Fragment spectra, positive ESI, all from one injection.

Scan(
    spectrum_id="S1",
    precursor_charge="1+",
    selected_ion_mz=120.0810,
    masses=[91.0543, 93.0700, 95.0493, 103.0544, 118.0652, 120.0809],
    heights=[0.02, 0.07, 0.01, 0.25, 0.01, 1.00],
    ion=["C7H7+", "C7H9+", "", "C8H7+", "", "precursor"]
)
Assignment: The ion is C8H10N+. Possibly formed in the source. Estimated probability 1.00. RT 6.7 min. CE 30.

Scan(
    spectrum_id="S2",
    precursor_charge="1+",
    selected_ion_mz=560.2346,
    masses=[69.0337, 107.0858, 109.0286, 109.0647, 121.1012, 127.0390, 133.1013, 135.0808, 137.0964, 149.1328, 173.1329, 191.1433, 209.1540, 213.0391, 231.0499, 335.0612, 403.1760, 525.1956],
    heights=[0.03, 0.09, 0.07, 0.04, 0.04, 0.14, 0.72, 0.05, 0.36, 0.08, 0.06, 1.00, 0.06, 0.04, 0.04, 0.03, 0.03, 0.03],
    ion=["", "C8H11+", "C6H5O2+", "C7H9O+", "", "C6H7O3+", "C10H13+", "C9H11O+", "C9H13O+", "C11H17+", "C13H17+", "C13H19O+", "C13H21O2+", "C9H9O6+", "C9H11O7+", "", "", ""]
)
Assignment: C25H38NO13+; most likely C25H34O13 as [M+NH4]+. No structure assigned. Estimated probability 0.99. RT 6.8 min. CE 30.
Ranked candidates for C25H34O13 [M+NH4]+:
  CC1=CC(=O)CC(C)(C)C1C=CC(C)OC1OC(COC(=O)CC(=O)O)C(O)C(OC(=O)CC(=O)O)C1O (in silico) 11%
  not listed 89%

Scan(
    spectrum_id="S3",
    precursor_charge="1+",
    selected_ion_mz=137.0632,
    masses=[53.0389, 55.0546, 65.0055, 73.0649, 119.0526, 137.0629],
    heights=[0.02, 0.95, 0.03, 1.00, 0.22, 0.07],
    ion=["", "C4H7+", "", "C4H9O+", "C5H11OS+", "precursor"]
)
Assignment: The ion is C5H13O2S+. Estimated probability 1.00. RT 6.8 min. CE 30.

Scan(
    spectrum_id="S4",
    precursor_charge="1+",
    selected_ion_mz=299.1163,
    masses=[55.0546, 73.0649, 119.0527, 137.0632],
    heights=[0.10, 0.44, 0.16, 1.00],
    ion=["C4H7+", "C4H9O+", "C5H11OS+", "C5H13O2S+"]
)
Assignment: C11H23O7S+; most likely C11H22O7S as [M+H]+. No structure assigned. Estimated probability 0.97. RT 6.8 min. CE 30.

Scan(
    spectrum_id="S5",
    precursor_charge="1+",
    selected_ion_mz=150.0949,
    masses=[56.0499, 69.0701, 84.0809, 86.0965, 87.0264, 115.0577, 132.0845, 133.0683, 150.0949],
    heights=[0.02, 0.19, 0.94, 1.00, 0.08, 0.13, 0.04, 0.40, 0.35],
    ion=["", "C5H9+", "C5H10N+", "C5H12N+", "C4H7S+", "C6H11S+", "", "C6H13OS+", "precursor"]
)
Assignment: C6H16NOS+; most likely C6H15NOS as [M+H]+. No structure assigned. Estimated probability 0.99. RT 7.0 min. CE 30.
Ranked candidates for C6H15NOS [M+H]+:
  5-methylsulfinylpentan-1-amine, CS(=O)CCCCCN 32%
  not listed 68%

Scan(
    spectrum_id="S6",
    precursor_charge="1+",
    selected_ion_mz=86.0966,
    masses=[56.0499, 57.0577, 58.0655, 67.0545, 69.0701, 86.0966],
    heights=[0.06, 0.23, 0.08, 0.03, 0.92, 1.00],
    ion=["C3H6N+", "", "C3H8N+", "", "C5H9+", "precursor"]
)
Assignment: The ion is C5H12N+. Estimated probability 1.00. RT 7.0 min. CE 30.

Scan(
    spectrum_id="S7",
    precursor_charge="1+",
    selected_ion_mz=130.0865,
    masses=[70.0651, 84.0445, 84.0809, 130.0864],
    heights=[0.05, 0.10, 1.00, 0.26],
    ion=["C4H8N+", "C4H6NO+", "C5H10N+", "precursor"]
)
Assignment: C6H12NO2+; most likely C6H11NO2 as [M+H]+. No structure assigned. Estimated probability 0.98. RT 7.1 min. CE 30.
Ranked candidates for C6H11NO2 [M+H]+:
  Pipecolic acid, O=C(O)C1CCCCN1 31%
  not listed 69%

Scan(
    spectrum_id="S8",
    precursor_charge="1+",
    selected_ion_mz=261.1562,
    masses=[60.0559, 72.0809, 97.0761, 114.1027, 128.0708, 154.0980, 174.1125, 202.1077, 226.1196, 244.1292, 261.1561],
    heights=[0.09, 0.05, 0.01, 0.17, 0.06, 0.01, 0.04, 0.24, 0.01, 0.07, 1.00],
    ion=["", "C4H10N+", "", "C5H12N3+", "C6H10NO2+", "", "C8H16NO3+", "C9H16NO4+", "", "C10H18N3O4+", "precursor"]
)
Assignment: C10H21N4O4+; most likely C10H20N4O4 as [M+H]+. No structure assigned. Estimated probability 0.98. RT 7.1 min. CE 30.
Ranked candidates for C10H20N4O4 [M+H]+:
  N=C(N)NCCCCNC(CCC(=O)O)C(=O)O 24%
  not listed 76%

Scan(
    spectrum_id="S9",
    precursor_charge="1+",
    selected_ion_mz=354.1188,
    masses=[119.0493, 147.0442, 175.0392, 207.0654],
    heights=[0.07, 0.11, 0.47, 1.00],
    ion=["C8H7O+", "C9H7O2+", "C10H7O3+", "C11H11O4+"]
)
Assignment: The ion is C16H20NO8+. Estimated probability 1.00. RT 7.1 min. CE 30.

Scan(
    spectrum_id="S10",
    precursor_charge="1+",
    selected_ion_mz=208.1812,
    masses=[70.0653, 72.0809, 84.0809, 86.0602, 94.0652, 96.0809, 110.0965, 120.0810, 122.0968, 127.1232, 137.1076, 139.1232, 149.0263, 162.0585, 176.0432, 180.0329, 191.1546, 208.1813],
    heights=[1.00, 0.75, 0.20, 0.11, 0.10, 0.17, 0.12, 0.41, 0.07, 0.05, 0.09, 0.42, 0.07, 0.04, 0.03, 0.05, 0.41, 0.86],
    ion=["C4H8N+", "C4H10N+", "C5H10N+", "", "C6H8N+", "C6H10N+", "C7H12N+", "C8H10N+", "C8H12N+", "C7H15N2+", "C8H13N2+", "C8H15N2+", "", "", "", "", "C12H19N2+", "precursor"]
)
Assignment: The ion is C12H22N3+. Estimated probability 0.99. RT 7.2 min. CE 30.

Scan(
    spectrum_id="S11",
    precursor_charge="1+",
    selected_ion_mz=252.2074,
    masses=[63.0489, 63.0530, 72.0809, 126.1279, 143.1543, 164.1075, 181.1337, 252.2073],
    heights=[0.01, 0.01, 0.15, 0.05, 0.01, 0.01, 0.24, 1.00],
    ion=["", "", "C4H10N+", "C8H16N+", "", "", "C10H17N2O+", "precursor"]
)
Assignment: C14H26N3O+; most likely C14H25N3O as [M+H]+. No structure assigned. Estimated probability 0.88. RT 7.2 min. CE 30.

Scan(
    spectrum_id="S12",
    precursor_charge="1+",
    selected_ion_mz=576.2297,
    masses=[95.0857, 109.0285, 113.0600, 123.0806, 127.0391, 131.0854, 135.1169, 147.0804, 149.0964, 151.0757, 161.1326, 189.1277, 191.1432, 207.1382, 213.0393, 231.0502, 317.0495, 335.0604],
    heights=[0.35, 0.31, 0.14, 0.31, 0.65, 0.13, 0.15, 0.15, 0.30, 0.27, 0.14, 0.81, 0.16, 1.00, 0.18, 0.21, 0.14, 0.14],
    ion=["C7H11+", "C6H5O2+", "C6H9O2+", "C8H11O+", "C6H7O3+", "C10H11+", "C10H15+", "C10H11O+", "C10H13O+", "C9H11O2+", "C12H17+", "C13H17O+", "C13H19O+", "C13H19O2+", "C9H9O6+", "C9H11O7+", "", "C12H15O11+"]
)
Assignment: C25H38NO14+; most likely C25H34O14 as [M+NH4]+. No structure assigned. Estimated probability 0.98. RT 7.2 min. CE 30.

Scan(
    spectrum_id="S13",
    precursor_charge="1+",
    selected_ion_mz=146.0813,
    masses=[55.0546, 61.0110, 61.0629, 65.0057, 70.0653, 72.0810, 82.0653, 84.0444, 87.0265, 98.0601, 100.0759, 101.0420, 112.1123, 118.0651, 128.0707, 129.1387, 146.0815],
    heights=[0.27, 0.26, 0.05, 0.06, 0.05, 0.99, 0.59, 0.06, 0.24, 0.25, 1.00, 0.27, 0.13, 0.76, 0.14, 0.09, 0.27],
    ion=["C4H7+", "", "", "", "C4H8N+", "C4H10N+", "C5H8N+", "C4H6NO+", "", "C5H8NO+", "C5H10NO+", "", "", "", "C6H10NO2+", "", "precursor"]
)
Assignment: C6H12NO3+; most likely C6H11NO3 as [M+H]+. No structure assigned. Estimated probability 0.93. RT 7.2 min. CE 30.

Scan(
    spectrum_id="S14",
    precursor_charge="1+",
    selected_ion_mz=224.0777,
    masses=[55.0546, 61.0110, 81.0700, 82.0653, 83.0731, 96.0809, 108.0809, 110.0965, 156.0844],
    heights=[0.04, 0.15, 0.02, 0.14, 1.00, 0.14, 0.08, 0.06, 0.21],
    ion=["C4H7+", "C2H5S+", "", "C5H8N+", "", "C6H10N+", "C7H10N+", "C7H12N+", "C8H14NS+"]
)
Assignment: Precursor ion composition C8H18NO2S2+; no structure assigned. RT 7.2 min. CE 30.

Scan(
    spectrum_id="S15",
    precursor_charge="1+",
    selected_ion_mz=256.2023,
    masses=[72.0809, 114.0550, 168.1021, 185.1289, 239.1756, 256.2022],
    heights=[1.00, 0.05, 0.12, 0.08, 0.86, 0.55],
    ion=["C4H10N+", "C5H8NO2+", "C9H14NO2+", "C9H17N2O2+", "C13H23N2O2+", "precursor"]
)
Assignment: C13H26N3O2+; most likely C13H25N3O2 as [M+H]+. No structure assigned. Estimated probability 0.76. RT 7.2 min. CE 30.

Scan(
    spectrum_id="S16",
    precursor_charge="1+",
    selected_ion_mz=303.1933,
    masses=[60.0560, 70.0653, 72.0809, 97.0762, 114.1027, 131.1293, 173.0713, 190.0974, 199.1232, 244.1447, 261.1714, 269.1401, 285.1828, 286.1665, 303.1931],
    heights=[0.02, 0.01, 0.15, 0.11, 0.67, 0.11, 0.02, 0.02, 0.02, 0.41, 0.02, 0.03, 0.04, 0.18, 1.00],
    ion=["", "", "C4H10N+", "C5H9N2+", "C5H12N3+", "C5H15N4+", "", "", "", "C14H18N3O+", "", "", "C15H21N6+", "C15H20N5O+", "precursor"]
)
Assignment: C15H23N6O+; most likely C15H22N6O as [M+H]+. No structure assigned. Estimated probability 0.83. RT 7.2 min. CE 30.

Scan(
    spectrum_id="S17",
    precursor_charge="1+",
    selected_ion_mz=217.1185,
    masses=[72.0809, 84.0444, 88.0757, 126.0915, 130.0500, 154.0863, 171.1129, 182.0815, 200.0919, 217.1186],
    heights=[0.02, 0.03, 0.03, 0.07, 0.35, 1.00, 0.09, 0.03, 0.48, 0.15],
    ion=["", "", "", "C7H12NO+", "C5H8NO3+", "C8H12NO2+", "C8H15N2O2+", "", "C9H14NO4+", "precursor"]
)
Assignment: C9H17N2O4+; most likely C9H16N2O4 as [M+H]+. No structure assigned. Estimated probability 0.99. RT 7.2 min. CE 30.
Ranked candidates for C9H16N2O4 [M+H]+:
  CC(=O)C(C)NC(CCC(N)=O)C(=O)O (in silico) 15%
  5-amino-2-morpholin-4-yl-5-oxopentanoic acid, NC(=O)CCC(C(=O)O)N1CCOCC1 13%
  not listed 72%

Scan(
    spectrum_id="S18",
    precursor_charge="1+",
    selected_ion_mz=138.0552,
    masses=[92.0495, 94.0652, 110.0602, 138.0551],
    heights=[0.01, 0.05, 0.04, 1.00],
    ion=["C6H6N+", "C6H8N+", "C6H8NO+", "precursor"]
)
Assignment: The ion is C7H8NO2+. Likely class: Pyridines and derivatives. Estimated probability 1.00. RT 7.3 min. CE 30.

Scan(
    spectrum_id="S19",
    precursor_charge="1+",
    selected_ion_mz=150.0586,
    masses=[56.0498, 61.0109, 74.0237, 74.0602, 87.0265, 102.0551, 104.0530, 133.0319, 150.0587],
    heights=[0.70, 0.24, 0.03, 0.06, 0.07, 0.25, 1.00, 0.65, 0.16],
    ion=["C3H6N+", "C2H5S+", "C2H4NO2+", "C3H8NO+", "C4H7S+", "C4H8NO2+", "C4H10NS+", "C5H9O2S+", "precursor"]
)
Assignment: Methionine, C5H11NO2S, [M+H]+, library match (level 2). SMILES CSCCC(N)C(=O)O. RT 7.3 min. CE 30.

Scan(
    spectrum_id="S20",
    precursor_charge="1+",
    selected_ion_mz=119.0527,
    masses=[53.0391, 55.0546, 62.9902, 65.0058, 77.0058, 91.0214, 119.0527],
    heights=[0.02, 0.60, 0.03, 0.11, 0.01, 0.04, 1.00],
    ion=["", "C4H7+", "CH3OS+", "CH5OS+", "", "C3H7OS+", "precursor"]
)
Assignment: The ion is C5H11OS+. Estimated probability 1.00. RT 7.3 min. CE 30.

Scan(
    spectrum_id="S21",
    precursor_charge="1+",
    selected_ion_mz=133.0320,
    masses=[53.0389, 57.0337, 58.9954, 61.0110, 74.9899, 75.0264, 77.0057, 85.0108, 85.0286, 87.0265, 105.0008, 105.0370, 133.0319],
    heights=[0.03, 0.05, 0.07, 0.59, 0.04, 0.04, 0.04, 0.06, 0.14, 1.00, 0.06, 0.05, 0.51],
    ion=["", "C3H5O+", "C2H3S+", "C2H5S+", "", "C3H7S+", "", "C4H5S+", "C4H5O2+", "C4H7S+", "C3H5O2S+", "C4H9OS+", "precursor"]
)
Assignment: The ion is C5H9O2S+. Likely class: Lactones. Estimated probability 1.00. RT 7.3 min. CE 30.

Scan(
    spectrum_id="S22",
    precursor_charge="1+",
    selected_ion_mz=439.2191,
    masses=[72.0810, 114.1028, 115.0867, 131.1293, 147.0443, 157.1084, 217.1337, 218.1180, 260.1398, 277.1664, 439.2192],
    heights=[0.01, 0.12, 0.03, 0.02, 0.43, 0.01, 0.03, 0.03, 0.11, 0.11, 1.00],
    ion=["", "C5H12N3+", "C5H11N2O+", "C5H15N4+", "C9H7O2+", "", "C13H17N2O+", "C13H16NO2+", "C14H18N3O2+", "C14H21N4O2+", "precursor"]
)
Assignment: C20H31N4O7+; most likely C20H30N4O7 as [M+H]+. No structure assigned. Estimated probability 0.99. RT 7.3 min. CE 30.
Ranked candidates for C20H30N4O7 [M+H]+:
  N=C(N)NCCCCNC(=O)C=Cc1ccc(OC2OC(CO)C(O)C(O)C2O)cc1 (in silico) 21%
  not listed 79%

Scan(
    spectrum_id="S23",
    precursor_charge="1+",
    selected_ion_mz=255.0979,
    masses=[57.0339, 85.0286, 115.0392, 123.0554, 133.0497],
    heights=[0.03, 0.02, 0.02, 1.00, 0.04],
    ion=["C3H5O+", "C4H5O2+", "C5H7O3+", "C6H7N2O+", "C5H9O4+"]
)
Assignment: C11H15N2O5, seen as [M]+. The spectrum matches Nicotinamide riboside, OCC1OC([n+]2cccc(C(N)=O)c2)C(O)C1O (MSI level 2). A positional isomer or stereoisomer could give the same spectrum. RT 7.3 min. CE 30.

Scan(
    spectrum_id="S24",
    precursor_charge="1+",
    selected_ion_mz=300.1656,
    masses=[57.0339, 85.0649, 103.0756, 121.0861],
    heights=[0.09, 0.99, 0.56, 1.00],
    ion=["C3H5O+", "C5H9O+", "C5H11O2+", "C5H13O3+"]
)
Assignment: The ion is C11H26NO8+. Estimated probability 0.99. RT 7.3 min. CE 30.

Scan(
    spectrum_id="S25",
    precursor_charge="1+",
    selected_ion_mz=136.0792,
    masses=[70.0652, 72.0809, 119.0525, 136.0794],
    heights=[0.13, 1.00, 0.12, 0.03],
    ion=["C4H8N+", "C4H10N+", "C5H11OS+", "precursor"]
)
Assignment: C5H14NOS+; most likely C5H13NOS as [M+H]+. No structure assigned. Estimated probability 0.99. RT 7.3 min. CE 30.
Ranked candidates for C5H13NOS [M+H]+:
  4-methylsulfinylbutan-1-amine, CS(=O)CCCCN 30%
  not listed 70%

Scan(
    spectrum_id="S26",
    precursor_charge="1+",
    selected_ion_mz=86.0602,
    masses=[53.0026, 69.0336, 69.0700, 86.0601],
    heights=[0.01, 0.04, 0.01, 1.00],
    ion=["", "C4H5O+", "", "precursor"]
)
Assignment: The ion is C4H8NO+. Estimated probability 0.98. RT 7.3 min. CE 30.

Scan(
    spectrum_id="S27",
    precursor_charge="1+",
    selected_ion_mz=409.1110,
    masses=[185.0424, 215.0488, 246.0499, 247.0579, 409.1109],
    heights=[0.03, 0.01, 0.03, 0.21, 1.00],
    ion=["C6H10NaO5+", "", "C11H11NaO5+•", "C11H12NaO5+", "precursor"]
)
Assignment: C17H22NaO10+; most likely C17H22O10 as [M+Na]+. No structure assigned. Estimated probability 1.00. RT 7.3 min. CE 30.
Ranked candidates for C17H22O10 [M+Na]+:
  Sinapic acid O-glucoside, COc1cc(C=CC(=O)O)cc(OC)c1OC1OC(CO)C(O)C(O)C1O 48%
  Sinapoylhexoside, COc1cc(C=CC(=O)OC2OC(CO)C(O)C(O)C2O)cc(OC)c1O 3%
  not listed 49%

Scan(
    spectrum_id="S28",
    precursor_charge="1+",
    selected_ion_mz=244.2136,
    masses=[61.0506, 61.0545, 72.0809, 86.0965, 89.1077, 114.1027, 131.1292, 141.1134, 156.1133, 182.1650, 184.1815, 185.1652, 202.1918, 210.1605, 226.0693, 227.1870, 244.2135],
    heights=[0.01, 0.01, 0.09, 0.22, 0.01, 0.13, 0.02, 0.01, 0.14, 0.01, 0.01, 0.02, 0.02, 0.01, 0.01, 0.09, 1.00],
    ion=["", "", "C4H10N+", "C5H12N+", "", "C5H12N3+", "C5H15N4+", "", "C7H14N3O+", "", "", "C10H21N2O+", "C10H24N3O+", "", "", "C11H23N4O+", "precursor"]
)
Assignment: C11H26N5O+; most likely C11H25N5O as [M+H]+. No structure assigned. Likely class: Carboxylic acids and derivatives. Estimated probability 0.99. RT 7.4 min. CE 30.

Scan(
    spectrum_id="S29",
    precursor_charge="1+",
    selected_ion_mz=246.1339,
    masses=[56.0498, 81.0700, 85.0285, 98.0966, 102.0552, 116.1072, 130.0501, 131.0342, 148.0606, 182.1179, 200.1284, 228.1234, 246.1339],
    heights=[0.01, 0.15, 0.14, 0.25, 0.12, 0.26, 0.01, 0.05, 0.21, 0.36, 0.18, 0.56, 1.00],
    ion=["", "C6H9+", "C4H5O2+", "C6H12N+", "C4H8NO2+", "C6H14NO+", "", "C5H7O4+", "C5H10NO4+", "C10H16NO2+", "C10H18NO3+", "C11H18NO4+", "precursor"]
)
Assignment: C11H20NO5+; most likely C11H19NO5 as [M+H]+. No structure assigned. Estimated probability 0.96. RT 7.4 min. CE 30.

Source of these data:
Source: Arabidopsis thaliana
Mass spectrometer: Thermo Q Exactive HF hybrid Orbitrap
Sample: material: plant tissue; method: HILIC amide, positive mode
Study: Arabidopsis Nit1 knockout metabolomics
Accession: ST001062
